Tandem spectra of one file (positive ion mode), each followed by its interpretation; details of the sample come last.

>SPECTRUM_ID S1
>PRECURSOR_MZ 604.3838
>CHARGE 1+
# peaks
263.165	100 C16H23O3+
207.101	40 C12H15O3+
87.044	23 C4H7O2+
335.329	13 C23H43O+
77.037	9
359.195	9
209.117	7 C12H17O3+
195.123	7 C8H19O5+
219.139	6 C14H19O2+
604.381	6 precursor
133.087	6
352.320	4 C22H42NO2+
264.168	4
475.227	3
-> [M+NH4]+ of C34H50O8: Cc1cc(CCC(=O)OCCOCCOCCOC(=O)CCc2cc(C)c(O)c(C(C)(C)C)c2)cc(C(C)(C)C)c1O, or an isomer much like it. Estimated probability 0.91. Observed at 651 s.
Possible structures for C34H50O8 [M+NH4]+ (probability): 0.31 Cc1cc(CCC(=O)OCCOCCOCCOC(=O)CCc2cc(C)c(O)c(C(C)(C)C)c2)cc(C(C)(C)C)c1O; 0.06 Cc1cc(O)c(C(C)(C)C)cc1CCC(=O)OCCOCCOCCOC(=O)CCc1cc(C(C)(C)C)c(O)cc1C; 0.03 Cc1cc(CCC(=O)OCCOCCOCCOC(=O)CCc2cc(C)c(O)c(CC(C)C)c2)cc(CC(C)C)c1O; 0.60 none of these

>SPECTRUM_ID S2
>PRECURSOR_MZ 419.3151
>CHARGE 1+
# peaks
57.069	100 C4H9+
71.085	94 C5H11+
149.022	93
65.039	93 C5H5+
55.055	77
93.034	75 C6H5O+
121.028	40 C7H5O2+
185.038	16
-> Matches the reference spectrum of Diisononyl phthalate. Formula C26H42O4, ion [M+H]+, structure CC(C)CCCCCCOC(=O)c1ccccc1C(=O)OCCCCCCC(C)C. Stereochemistry is not determined. Observed at 659 s.

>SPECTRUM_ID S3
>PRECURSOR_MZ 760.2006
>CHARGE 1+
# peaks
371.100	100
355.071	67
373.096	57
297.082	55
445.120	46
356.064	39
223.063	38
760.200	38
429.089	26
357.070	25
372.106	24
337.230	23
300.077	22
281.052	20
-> Unassigned. Observed at 662 s.

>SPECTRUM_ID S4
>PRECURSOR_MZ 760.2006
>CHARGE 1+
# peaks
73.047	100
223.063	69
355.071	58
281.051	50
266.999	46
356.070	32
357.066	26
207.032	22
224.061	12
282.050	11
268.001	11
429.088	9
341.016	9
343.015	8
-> Unassigned. Observed at 668 s.

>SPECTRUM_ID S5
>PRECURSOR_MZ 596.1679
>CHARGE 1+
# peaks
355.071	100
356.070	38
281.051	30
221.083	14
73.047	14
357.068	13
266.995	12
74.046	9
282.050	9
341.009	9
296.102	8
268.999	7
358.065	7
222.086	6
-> No confident match or formula. Observed at 675 s.

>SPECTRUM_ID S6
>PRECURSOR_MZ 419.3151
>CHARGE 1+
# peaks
149.023	100 C8H5O3+
57.070	50 C4H9+
121.028	46 C7H5O2+
131.083	37
55.055	20 C4H7+
172.034	13
-> Ion C26H43O4+, likely [M+H]+ of C26H42O4; structure open. Class: Benzene and substituted derivatives. Estimated probability 0.93. Observed at 682 s.
Possible structures for C26H42O4 [M+H]+ (probability): 0.25 Diisononyl phthalate, CC(C)CCCCCCOC(=O)c1ccccc1C(=O)OCCCCCCC(C)C; 0.09 Bis(3,5,5-trimethylhexyl) phthalate, CC(CCOC(=O)c1ccccc1C(=O)OCCC(C)CC(C)(C)C)CC(C)(C)C; 0.09 CC(C)CCCCCCCCOC(=O)c1ccccc1C(=O)OCCCCC(C)C; 0.07 CC(C)CCCCCCCOC(=O)c1ccccc1C(=O)OCCCCCC(C)C; 0.05 Octyl decyl phthalate, CCCCCCCCCCOC(=O)c1ccccc1C(=O)OCCCCCCCC; 0.45 none of these

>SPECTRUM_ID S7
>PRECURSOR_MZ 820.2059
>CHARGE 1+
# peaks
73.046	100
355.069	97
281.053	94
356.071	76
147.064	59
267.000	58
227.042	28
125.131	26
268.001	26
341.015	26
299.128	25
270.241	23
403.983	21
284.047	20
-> No annotation. Observed at 703 s.

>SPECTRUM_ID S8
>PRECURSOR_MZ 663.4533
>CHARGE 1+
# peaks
327.078	100 C18H16O4P+
57.070	89 C4H9+
383.141	46 C22H24O4P+
251.046	24 C12H12O4P+
328.079	21
439.203	20 C26H32O4P+
147.117	16 C11H15+
384.144	11
252.051	10
58.074	8
440.203	8
497.273	7
163.148	7 C12H19+
85.100	6 C6H13+
-> Ion C42H64O4P+, likely [M+H]+ of C42H63O4P; structure open. Estimated probability 0.96. Observed at 712 s.
Possible structures for C42H63O4P [M+H]+ (probability): 0.46 Tris(2,4-di-tert-butylphenyl)phosphate, CC(C)(C)c1ccc(OP(=O)(Oc2ccc(C(C)(C)C)cc2C(C)(C)C)Oc2ccc(C(C)(C)C)cc2C(C)(C)C)c(C(C)(C)C)c1; 0.05 tris[2-(2,4,4-trimethylpentan-2-yl)phenyl] phosphate, CC(C)(C)CC(C)(C)c1ccccc1OP(=O)(Oc1ccccc1C(C)(C)CC(C)(C)C)Oc1ccccc1C(C)(C)CC(C)(C)C; 0.49 none of these

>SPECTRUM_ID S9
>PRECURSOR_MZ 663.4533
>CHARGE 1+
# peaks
57.070	100 C4H9+
327.078	75 C18H16O4P+
383.140	55 C22H24O4P+
439.203	25 C26H32O4P+
251.047	12 C12H12O4P+
328.082	12
384.142	11
147.115	6
252.049	5
440.208	4
133.100	3
91.054	3
385.143	3
58.076	3
-> Ion C42H64O4P+, likely [M+H]+ of C42H63O4P; structure open. Estimated probability 0.96. Observed at 719 s.
Possible structures for C42H63O4P [M+H]+ (probability): 0.47 Tris(2,4-di-tert-butylphenyl)phosphate, CC(C)(C)c1ccc(OP(=O)(Oc2ccc(C(C)(C)C)cc2C(C)(C)C)Oc2ccc(C(C)(C)C)cc2C(C)(C)C)c(C(C)(C)C)c1; 0.05 tris[2-(2,4,4-trimethylpentan-2-yl)phenyl] phosphate, CC(C)(C)CC(C)(C)c1ccccc1OP(=O)(Oc1ccccc1C(C)(C)CC(C)(C)C)Oc1ccccc1C(C)(C)CC(C)(C)C; 0.48 none of these

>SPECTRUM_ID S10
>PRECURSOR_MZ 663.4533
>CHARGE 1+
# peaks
607.390	100 C38H56O4P+ loss of C4H8
663.451	85 precursor
551.326	77 C34H48O4P+ loss of C8H16
608.394	71
495.263	34 C30H40O4P+ loss of C12H24
439.204	22 C26H32O4P+
609.392	17
552.331	15
496.268	13
57.070	13
383.141	7 C22H24O4P+
381.352	5
328.081	4
527.407	4
-> Level 2: Tris(2,4-di-tert-butylphenyl)phosphate | C42H63O4P | [M+H]+ | CC(C)(C)c1ccc(OP(=O)(Oc2ccc(C(C)(C)C)cc2C(C)(C)C)Oc2ccc(C(C)(C)C)cc2C(C)(C)C)c(C(C)(C)C)c1 Stereochemistry is not determined. Observed at 720 s.

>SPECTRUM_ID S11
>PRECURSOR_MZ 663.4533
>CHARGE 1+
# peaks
327.078	100 C18H16O4P+
57.070	93 C4H9+
383.141	40 C22H24O4P+
328.083	17
439.204	15 C26H32O4P+
384.145	12
251.046	10 C12H12O4P+
440.205	9
147.117	9 C11H15+
119.084	5
91.053	5
252.047	4
58.072	4
329.081	4
-> Ion C42H64O4P+, likely [M+H]+ of C42H63O4P; structure open. Estimated probability 0.96. Observed at 720 s.
Possible structures for C42H63O4P [M+H]+ (probability): 0.47 Tris(2,4-di-tert-butylphenyl)phosphate, CC(C)(C)c1ccc(OP(=O)(Oc2ccc(C(C)(C)C)cc2C(C)(C)C)Oc2ccc(C(C)(C)C)cc2C(C)(C)C)c(C(C)(C)C)c1; 0.05 tris[2-(2,4,4-trimethylpentan-2-yl)phenyl] phosphate, CC(C)(C)CC(C)(C)c1ccccc1OP(=O)(Oc1ccccc1C(C)(C)CC(C)(C)C)Oc1ccccc1C(C)(C)CC(C)(C)C; 0.48 none of these

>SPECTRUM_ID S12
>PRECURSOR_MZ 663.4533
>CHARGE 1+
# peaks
607.392	100 C38H56O4P+ loss of C4H8
663.455	73 precursor
495.265	50 C30H40O4P+ loss of C12H24
608.392	47
552.332	43
551.323	37
609.393	24
279.227	14
496.266	11
307.123	9
383.136	8
553.329	7
439.202	5 C26H32O4P+
-> Level 2: Tris(2,4-di-tert-butylphenyl)phosphate | C42H63O4P | [M+H]+ | CC(C)(C)c1ccc(OP(=O)(Oc2ccc(C(C)(C)C)cc2C(C)(C)C)Oc2ccc(C(C)(C)C)cc2C(C)(C)C)c(C(C)(C)C)c1 Regioisomers cannot be ruled out by MS2. Observed at 722 s.

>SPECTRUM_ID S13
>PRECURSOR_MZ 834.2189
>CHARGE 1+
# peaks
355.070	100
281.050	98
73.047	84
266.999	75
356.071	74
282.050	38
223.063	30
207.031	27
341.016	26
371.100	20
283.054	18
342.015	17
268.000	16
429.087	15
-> Unassigned. Observed at 725 s.

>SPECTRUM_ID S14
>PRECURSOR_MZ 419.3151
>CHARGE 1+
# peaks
93.033	100 C6H5O+
149.023	83 C8H5O3+
57.071	76
65.039	51 C5H5+
55.055	48 C4H7+
121.038	41
95.083	28
260.067	24
193.046	18
136.058	6
95.103	3
-> Ion C26H43O4+, likely [M+H]+ of C26H42O4; structure open. Class: Benzene and substituted derivatives. Estimated probability 0.97. Observed at 730 s.
Possible structures for C26H42O4 [M+H]+ (probability): 0.29 Diisononyl phthalate, CC(C)CCCCCCOC(=O)c1ccccc1C(=O)OCCCCCCC(C)C; 0.07 Octyl decyl phthalate, CCCCCCCCCCOC(=O)c1ccccc1C(=O)OCCCCCCCC; 0.05 Dinonyl phthalate, CCCCCCCCCOC(=O)c1ccccc1C(=O)OCCCCCCCCC; 0.03 bis(2-propylhexyl) benzene-1,2-dicarboxylate, CCCCC(CCC)COC(=O)c1ccccc1C(=O)OCC(CCC)CCCC; 0.56 none of these

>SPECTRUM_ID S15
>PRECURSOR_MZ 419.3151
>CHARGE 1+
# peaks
57.070	100 C4H9+
149.023	77 C8H5O3+
56.048	68
93.032	51
65.039	36 C5H5+
121.028	33 C7H5O2+
71.080	10
149.049	2
-> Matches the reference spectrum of Diisononyl phthalate. Formula C26H42O4, ion [M+H]+, structure CC(C)CCCCCCOC(=O)c1ccccc1C(=O)OCCCCCCC(C)C. Stereochemistry is not determined. Observed at 730 s.

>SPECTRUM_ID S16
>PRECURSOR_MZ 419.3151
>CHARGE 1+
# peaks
71.085	100 C5H11+
57.070	78 C4H9+
149.023	69 C8H5O3+
85.102	17 C6H13+
264.079	7
255.231	5 C16H31O2+ loss of C10H12O2
394.143	3
-> Formula only (level 4): C26H42O4, [M+H]+. Observed at 731 s.

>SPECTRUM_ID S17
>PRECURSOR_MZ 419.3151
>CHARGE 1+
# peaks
57.070	100 C4H9+
149.022	54 C8H5O3+
71.085	54 C5H11+
58.073	19
150.027	11
86.104	9
85.101	5 C6H13+
132.067	5
121.029	4 C7H5O2+
263.085	4
91.052	3
-> [M+H]+, C26H42O4, C(CCCCC(C)C)COC(=O)c1ccccc1C(=O)OCCCCCCC(C)C, Diisononyl phthalate [level 2] Stereochemistry is not determined. Observed at 732 s.

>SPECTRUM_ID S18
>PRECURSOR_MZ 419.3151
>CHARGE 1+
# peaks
149.022	100 C8H5O3+
57.069	43 C4H9+
85.101	36 C6H13+
121.027	19
71.086	11 C5H11+
201.036	10
94.068	7
351.231	2
-> Diisononyl phthalate, C26H42O4, [M+H]+, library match (level 2). SMILES CC(C)CCCCCCOC(=O)c1ccccc1C(=O)OCCCCCCC(C)C The isomer Maxacalcitol (C=C1C(=CC=C2CCCC3(C)C2CCC3C(C)OCCC(C)(C)O)CC(O)CC1O) fits about as well. Observed at 740 s.

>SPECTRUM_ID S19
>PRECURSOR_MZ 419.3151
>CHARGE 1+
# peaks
149.023	100 C8H5O3+
71.085	90 C5H11+
85.100	75 C6H13+
57.070	60 C4H9+
87.044	17 C4H7O2+
150.026	14
262.080	11
-> Best formula C26H42O4 as [M+H]+; not identified further. Observed at 743 s.

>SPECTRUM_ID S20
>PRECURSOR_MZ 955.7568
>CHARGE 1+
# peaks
955.757	100 precursor
657.506	15
658.509	7
321.240	4 C18H34NaO3+
83.085	2 C6H11+
659.509	2
81.070	2 C6H9+
69.070	1 C5H9+
71.049	1 C4H7O+
99.079	1
95.083	1
161.130	1
109.098	1
841.645	1
-> Ion C57H104NaO9+, likely [M+Na]+ of C57H104O9; structure open. Estimated probability 0.95. Observed at 752 s.

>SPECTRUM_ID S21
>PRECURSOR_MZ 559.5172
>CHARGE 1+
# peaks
559.517	100 precursor
227.201	4 C14H27O2+
357.144	1
519.243	1
-> Ion C34H68N2NaO2+, likely [M+Na]+ of C34H68N2O2; structure open. This ion alone may not settle the call. Estimated probability 0.93. Observed at 763 s.

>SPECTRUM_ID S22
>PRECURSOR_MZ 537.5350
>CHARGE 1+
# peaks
282.279	100 C18H36NO+
283.283	22
281.296	14 C18H37N2+
311.293	5 C20H39O2+
254.250	5
57.070	5 C4H9+
109.103	4
85.100	3
255.249	3
266.172	2
167.086	2
284.283	2
-> Ion C34H69N2O2+, likely [M+H]+ of C34H68N2O2; structure open. Estimated probability 0.98. Observed at 765 s.
Possible structures for C34H68N2O2 [M+H]+ (probability): 0.50 N-[2-(hexadecanoylamino)ethyl]hexadecanamide, CCCCCCCCCCCCCCCC(=O)NCCNC(=O)CCCCCCCCCCCCCCC; 0.50 none of these

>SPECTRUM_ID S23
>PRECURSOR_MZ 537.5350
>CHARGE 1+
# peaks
282.278	100 C18H36NO+
283.282	38
57.070	13 C4H9+
281.296	12 C18H37N2+
254.247	12 C16H32NO+
61.076	9 C2H9N2+
284.284	6
311.318	4
309.326	4 C20H41N2+
123.080	4
89.059	4
71.086	3
88.075	3
95.085	3
-> Ion C34H69N2O2+, likely [M+H]+ of C34H68N2O2; structure open. Estimated probability 0.97. Observed at 767 s.
Possible structures for C34H68N2O2 [M+H]+ (probability): 0.50 N-[2-(hexadecanoylamino)ethyl]hexadecanamide, CCCCCCCCCCCCCCCC(=O)NCCNC(=O)CCCCCCCCCCCCCCC; 0.50 none of these

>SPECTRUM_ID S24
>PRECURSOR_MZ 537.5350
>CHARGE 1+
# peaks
282.279	100 C18H36NO+
57.070	38 C4H9+
283.283	32
71.086	17 C5H11+
281.296	13 C18H37N2+
86.060	11 C4H8NO+
67.055	7
58.073	7
97.102	7 C7H13+
61.076	7 C2H9N2+
87.024	7
284.283	5
87.079	5 C5H11O+
95.084	5
-> Composition C34H69N2O2+; not identified further. Estimated probability 1.00. Observed at 767 s.

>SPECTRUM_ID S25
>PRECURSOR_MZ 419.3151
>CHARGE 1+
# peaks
57.070	100 C4H9+
93.033	58 C6H5O+
152.060	45
65.039	41 C5H5+
149.025	27
389.924	15
71.086	14 C5H11+
186.048	14
58.073	10
-> Ion C26H43O4+, likely [M+H]+ of C26H42O4; structure open. Class: Benzene and substituted derivatives. Estimated probability 0.98. Observed at 781 s.
Possible structures for C26H42O4 [M+H]+ (probability): 0.28 Diisononyl phthalate, CC(C)CCCCCCOC(=O)c1ccccc1C(=O)OCCCCCCC(C)C; 0.13 Octyl decyl phthalate, CCCCCCCCCCOC(=O)c1ccccc1C(=O)OCCCCCCCC; 0.08 Bis(3,5,5-trimethylhexyl) phthalate, CC(CCOC(=O)c1ccccc1C(=O)OCCC(C)CC(C)(C)C)CC(C)(C)C; 0.06 Dinonyl phthalate, CCCCCCCCCOC(=O)c1ccccc1C(=O)OCCCCCCCCC; 0.06 CC(C)CCCCCCCOC(=O)c1ccccc1C(=O)OCCCCCC(C)C; 0.39 none of these

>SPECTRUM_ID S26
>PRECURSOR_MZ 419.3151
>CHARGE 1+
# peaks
121.028	100 C7H5O2+
149.023	89 C8H5O3+
57.070	69 C4H9+
65.039	33 C5H5+
142.078	27
93.033	22 C6H5O+
185.039	6
189.964	6
154.076	4
-> Putatively Diisononyl phthalate (C26H42O4, [M+H]+): CC(C)CCCCCCOC(=O)c1ccccc1C(=O)OCCCCCCC(C)C Isomers are not excluded. Observed at 782 s.

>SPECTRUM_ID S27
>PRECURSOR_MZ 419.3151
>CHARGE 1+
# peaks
149.023	100 C8H5O3+
85.100	41 C6H13+
185.040	41
58.073	40
57.070	40 C4H9+
65.038	35 C5H5+
128.061	34
121.026	25
93.033	18 C6H5O+
69.068	17
150.030	7
-> Ion C26H43O4+, likely [M+H]+ of C26H42O4; structure open. Estimated probability 0.90. Observed at 793 s.
Possible structures for C26H42O4 [M+H]+ (probability): 0.30 Diisononyl phthalate, CC(C)CCCCCCOC(=O)c1ccccc1C(=O)OCCCCCCC(C)C; 0.07 Octyl decyl phthalate, CCCCCCCCCCOC(=O)c1ccccc1C(=O)OCCCCCCCC; 0.06 Dinonyl phthalate, CCCCCCCCCOC(=O)c1ccccc1C(=O)OCCCCCCCCC; 0.03 bis(2-ethylheptyl) benzene-1,2-dicarboxylate, CCCCCC(CC)COC(=O)c1ccccc1C(=O)OCC(CC)CCCCC; 0.54 none of these

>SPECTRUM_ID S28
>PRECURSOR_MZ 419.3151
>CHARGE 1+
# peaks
149.024	100 C8H5O3+
121.028	74 C7H5O2+
71.084	36
93.033	36 C6H5O+
122.031	35
65.039	34 C5H5+
57.070	34 C4H9+
152.062	11
-> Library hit: Diisononyl phthalate; C26H42O4; [M+H]+; CC(C)CCCCCCOC(=O)c1ccccc1C(=O)OCCCCCCC(C)C. Stereochemistry is not determined. Observed at 798 s.

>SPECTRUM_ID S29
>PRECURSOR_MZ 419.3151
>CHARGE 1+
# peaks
149.023	100 C8H5O3+
57.070	99 C4H9+
121.029	30 C7H5O2+
72.090	28
71.085	27 C5H11+
89.059	13
85.100	8
-> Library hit: Diisononyl phthalate; C26H42O4; [M+H]+; C(CCCCCOC(=O)c1ccccc1C(=O)OCCCCCCC(C)C)C(C)C. Stereochemistry is not determined. Observed at 801 s.

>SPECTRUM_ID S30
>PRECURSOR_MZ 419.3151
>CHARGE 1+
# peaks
149.023	100 C8H5O3+
57.070	33 C4H9+
71.086	31 C5H11+
85.100	16
72.089	16
73.028	12
350.204	7
150.022	6
121.026	3
186.048	2
-> Putatively Diisononyl phthalate (C26H42O4, [M+H]+): CC(C)CCCCCCOC(=O)c1ccccc1C(=O)OCCCCCCC(C)C A positional isomer or stereoisomer could give the same spectrum. Observed at 807 s.

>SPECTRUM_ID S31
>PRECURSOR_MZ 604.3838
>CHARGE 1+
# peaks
177.127	100 C12H17O+
87.044	27 C4H7O2+
326.307	22 C20H40NO2+
207.100	16 C12H15O3+
298.273	15 C18H36NO2+
178.129	14
163.076	13 C10H11O2+
71.085	12 C5H11+
219.138	10 C14H19O2+
178.114	10
327.301	7
299.274	6
263.160	6
170.107	6
-> Composition C34H54NO8+; not identified further. Estimated probability 0.98. Observed at 808 s.

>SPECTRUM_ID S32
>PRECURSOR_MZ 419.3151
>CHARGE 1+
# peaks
149.024	100 C8H5O3+
57.069	36 C4H9+
124.076	36
121.064	16 C8H9O+
390.128	7
121.026	4
-> Composition C26H43O4+; not identified further. Class: Benzene and substituted derivatives. Estimated probability 1.00. Observed at 810 s.
Possible structures for C26H42O4 [M+H]+ (probability): 0.29 Diisononyl phthalate, CC(C)CCCCCCOC(=O)c1ccccc1C(=O)OCCCCCCC(C)C; 0.06 Dinonyl phthalate, CCCCCCCCCOC(=O)c1ccccc1C(=O)OCCCCCCCCC; 0.05 Octyl decyl phthalate, CCCCCCCCCCOC(=O)c1ccccc1C(=O)OCCCCCCCC; 0.60 none of these

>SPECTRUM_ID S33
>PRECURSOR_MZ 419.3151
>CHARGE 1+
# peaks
149.023	100 C8H5O3+
57.070	55 C4H9+
71.085	52 C5H11+
262.084	20
150.026	15
85.101	4 C6H13+
121.030	4
-> [M+H]+, C26H42O4, C(CCCCCC(C)C)OC(=O)c1ccccc1C(=O)OCCCCCCC(C)C, Diisononyl phthalate [level 2] The isomer Maxacalcitol (C=C1C(=CC=C2CCCC3(C)C2CCC3C(C)OCCC(C)(C)O)CC(O)CC1O) fits about as well. Observed at 814 s.

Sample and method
Mass spectrometer: 6545 Q-TOF LC/MS
This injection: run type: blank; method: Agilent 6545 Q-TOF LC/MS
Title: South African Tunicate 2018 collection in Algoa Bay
